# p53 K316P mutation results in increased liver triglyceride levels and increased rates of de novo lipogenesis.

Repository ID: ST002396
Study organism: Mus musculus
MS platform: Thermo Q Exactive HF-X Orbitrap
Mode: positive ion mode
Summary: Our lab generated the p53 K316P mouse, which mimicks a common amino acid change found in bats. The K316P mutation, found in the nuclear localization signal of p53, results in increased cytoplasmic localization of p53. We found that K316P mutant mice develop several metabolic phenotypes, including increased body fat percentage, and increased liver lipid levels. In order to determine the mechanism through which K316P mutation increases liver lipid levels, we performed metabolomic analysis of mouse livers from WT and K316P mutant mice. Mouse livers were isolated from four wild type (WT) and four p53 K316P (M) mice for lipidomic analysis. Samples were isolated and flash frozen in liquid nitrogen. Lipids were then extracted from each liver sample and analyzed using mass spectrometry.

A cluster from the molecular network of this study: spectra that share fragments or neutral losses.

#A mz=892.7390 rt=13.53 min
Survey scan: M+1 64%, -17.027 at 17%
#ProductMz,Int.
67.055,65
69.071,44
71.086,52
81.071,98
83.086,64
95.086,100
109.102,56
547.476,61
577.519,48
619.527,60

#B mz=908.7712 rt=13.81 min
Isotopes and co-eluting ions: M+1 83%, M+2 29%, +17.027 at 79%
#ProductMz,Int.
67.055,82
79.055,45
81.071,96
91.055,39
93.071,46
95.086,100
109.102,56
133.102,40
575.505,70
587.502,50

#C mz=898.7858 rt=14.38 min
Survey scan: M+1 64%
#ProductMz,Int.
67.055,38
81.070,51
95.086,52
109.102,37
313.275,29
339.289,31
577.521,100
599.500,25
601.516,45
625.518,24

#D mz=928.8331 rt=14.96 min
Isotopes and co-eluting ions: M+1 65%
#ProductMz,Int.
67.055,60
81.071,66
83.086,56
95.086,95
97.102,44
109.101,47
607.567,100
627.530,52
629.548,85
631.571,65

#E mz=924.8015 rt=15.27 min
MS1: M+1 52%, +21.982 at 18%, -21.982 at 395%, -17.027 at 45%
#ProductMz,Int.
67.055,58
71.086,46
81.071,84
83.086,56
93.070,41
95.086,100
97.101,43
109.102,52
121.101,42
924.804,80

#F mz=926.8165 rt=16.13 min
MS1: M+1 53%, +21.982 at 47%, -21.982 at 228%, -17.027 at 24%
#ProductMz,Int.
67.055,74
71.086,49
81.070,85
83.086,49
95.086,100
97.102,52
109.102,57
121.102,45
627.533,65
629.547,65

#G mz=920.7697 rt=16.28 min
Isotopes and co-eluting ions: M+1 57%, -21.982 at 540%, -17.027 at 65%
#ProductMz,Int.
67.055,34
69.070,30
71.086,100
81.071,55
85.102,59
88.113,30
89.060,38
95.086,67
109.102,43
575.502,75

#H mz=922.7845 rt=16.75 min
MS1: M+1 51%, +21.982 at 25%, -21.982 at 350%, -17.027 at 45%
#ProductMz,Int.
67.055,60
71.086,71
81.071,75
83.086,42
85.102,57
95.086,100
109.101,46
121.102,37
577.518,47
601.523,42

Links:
E = H +H2 (2.017)
F = E +H2 (2.015)
E = B +CH4 (16.030)
D = E +H4 (4.032)
E = A +C2H8 (32.063)
E = C +C2H2 (26.016)
H = G +H2 (2.015)

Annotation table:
E: Best ion formula, uncertain: C59H106NO6+.
H: Fragments: 95.086 C7H11+, 81.071 C6H9+. Composition C59H104NO6+; not identified further. Class: Glycerolipids.
F: triacylglycerol; TG 56:5; C59H104O6; [M+NH4]+. Only the total of carbons and double bonds is known.
B: Lipid: TG 55:7 (C58H98O6, [M+NH4]+).
D: Main product ions: 631.571 C41H75O4+, 607.567 C39H75O4+, 95.086 C7H11+, 81.071 C6H9+. Ion C59H110NO6+, likely [M+NH4]+ of C59H106O6; structure open. Class: Glycerolipids.
A: Peaks explained: 95.086 C7H11+, 83.086 C6H11+, 81.071 C6H9+, 67.055 C5H7+. Composition C57H98NO6+; not identified further. Class: Glycerolipids.
C: Best ion formula, uncertain: C57H104NO6+.
G: Composition C59H102NO6+; not identified further. Class: Glycerolipids.
